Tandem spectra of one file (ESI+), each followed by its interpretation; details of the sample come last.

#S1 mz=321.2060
79.0549	34	C6H7+
81.0706	91	C6H9+
83.0498	36	C5H7O+
83.0860	44	C6H11+
93.0704	61	C7H9+
95.0861	90	C7H11+
97.0652	33	C6H9O+
107.0859	88	C8H11+
109.0655	37	C7H9O+
109.1016	52	C8H13+
111.0447	36	C6H7O2+
113.0601	45	C6H9O2+
119.0859	46	C9H11+
121.1014	73	C9H13+
125.0600	38	C7H9O2+
131.0859	39	C10H11+
133.1016	50
137.0599	66	C8H9O2+
145.1014	38
147.1168	38	C11H15+
149.0963	37	C10H13O+
157.1015	33	C12H13+
159.1169	44	C12H15+
163.1483	100	C12H19+
171.1382	81	C10H19O2+
173.1331	41	C13H17+
177.0911	35	C11H13O2+
243.1380	34	C16H19O2+ (C3H10O2 lost)
257.1543	48	C17H21O2+ (C2H8O2 lost)
261.1495	44	C16H21O3+ (C3H8O lost)
275.1646	37	C17H23O3+ (C2H6O lost)
275.1979	34
293.2115	33	C18H29O3+ (CO lost)
303.1597	54
303.1972	67	C19H27O3+ (H2O lost)
321.2062	83	C19H29O4+ precursor
-> Ion formula C19H29O4+; adduct and structure open. Estimated probability 1.00. tR 8.7 min.

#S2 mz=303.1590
93.0704	14	C7H9+
95.0861	12	C7H11+
105.0703	15	C8H9+
107.0859	20	C8H11+
109.0653	14	C7H9O+
109.1017	11	C8H13+
119.0859	20	C9H11+
121.1014	14	C9H13+
133.1012	17
143.0858	20	C11H11+
145.1013	16
149.0963	20	C10H13O+
155.0858	11	C12H11+
157.1011	20	C12H13+
159.1171	18	C12H15+
161.0969	13	C11H13O+
169.1014	12	C13H13+
171.1169	17	C13H15+
173.0968	12	C12H13O+
175.1116	12	C12H15O+
183.1169	19	C14H15+
187.1118	13	C13H15O+
197.1322	20	C15H17+
199.1121	16	C14H15O+
211.1484	16	C16H19+ (C2H4O4 lost)
215.1431	12	C15H19O+ (C3H4O3 lost)
225.1270	14
229.1222	12	C15H17O2+ (C3H6O2 lost)
239.1429	19	C17H19O+ (CH2O2 + H2O lost)
242.2384	15
243.1374	22
257.1537	39	C17H21O2+ (CH2O2 lost)
267.1745	14
285.1488	49	C18H21O3+ (H2O lost)
285.1850	29
303.1591	100	C18H23O4+ precursor
-> Ion formula C18H23O4+; adduct and structure open. Estimated probability 1.00. tR 8.7 min.

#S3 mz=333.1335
95.0862	28	C7H11+
107.0860	44	C8H11+
109.1016	33	C8H13+
119.0860	33	C9H11+
121.1015	24	C9H13+
123.0808	23	C8H11O+
131.0856	23	C10H11+
133.1014	27
135.0805	25	C9H11O+
145.1014	34
157.1015	29	C12H13+
159.1169	28	C12H15+
171.1172	31	C13H15+
179.0312	45
185.0962	31	C13H13O+
185.1323	25	C14H17+
187.1118	45	C13H15O+
199.1117	27	C14H15O+
213.1280	32	C15H17O+
227.1069	47	C15H15O2+
227.1424	24
231.1015	30	C14H15O3+
233.1168	25
241.1221	26
245.1171	40	C15H17O3+ (C3H4O3 lost)
259.9474	99
269.1541	24
273.1125	69	C16H17O4+ (C2H4O2 lost)
287.1282	100	C17H19O4+ (CH2O2 lost)
287.1645	25
297.1855	29
301.1441	27
315.1226	23
315.1593	47
315.1960	53
333.1334	76	C18H21O6+ precursor
-> Ion formula C18H21O6+; adduct and structure open. Estimated probability 1.00. tR 8.8 min.

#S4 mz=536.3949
81.0704	1	C6H9+
93.0705	1	C7H9+
95.0861	2	C7H11+
102.0555	2	C4H8NO2+
105.0703	1	C8H9+
107.0859	2	C8H11+
109.1016	1	C8H13+
110.0968	3	C7H12N+
119.0860	1	C9H11+
121.1015	1	C9H13+
124.1123	1	C8H14N+
133.1012	1
135.0806	1	C9H11O+
135.1172	2	C10H15+
136.1121	1	C9H14N+
138.0914	2	C8H12NO+
147.1167	1	C11H15+
149.1327	1	C11H17+
156.1021	8	C8H14NO2+
159.1170	1	C12H15+
177.1279	1	C12H17O+
194.1541	5	C12H20NO+
198.1490	1	C11H20NO2+
210.1492	2	C12H20NO2+
268.1907	5	C15H26NO3+
426.3373	3	C28H44NO2+
444.3476	8	C28H46NO3+ (C3H8O3 lost)
462.3581	20	C28H48NO4+ (C3H6O2 lost)
500.3726	2
518.3843	11	C31H52NO5+ (H2O lost)
536.3950	100	C31H54NO6+ precursor
-> Ion formula C31H54NO6+; adduct and structure open. Estimated probability 1.00. tR 8.7 min.

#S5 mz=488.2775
86.0971	21	C5H12N+
104.1075	90	C5H14NO+
125.0001	9	C2H6O4P+
184.0735	100	C5H15NO4P+
221.1169	5
470.2675	8	C24H41NO6P+ (H2O lost)
488.2801	13	C24H43NO7P+ precursor
-> Level 3: LPC 16:4 | C24H42NO7P | [M+H]+. tR 8.8 min.

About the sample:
Source given for the study: environmental samples
Instrument: Q Exactive
Study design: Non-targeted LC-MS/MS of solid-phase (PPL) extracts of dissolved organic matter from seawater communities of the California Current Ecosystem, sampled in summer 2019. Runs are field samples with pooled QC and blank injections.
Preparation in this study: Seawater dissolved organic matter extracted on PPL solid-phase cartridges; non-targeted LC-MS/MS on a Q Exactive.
Extract: PPL solid-phase extraction
Material: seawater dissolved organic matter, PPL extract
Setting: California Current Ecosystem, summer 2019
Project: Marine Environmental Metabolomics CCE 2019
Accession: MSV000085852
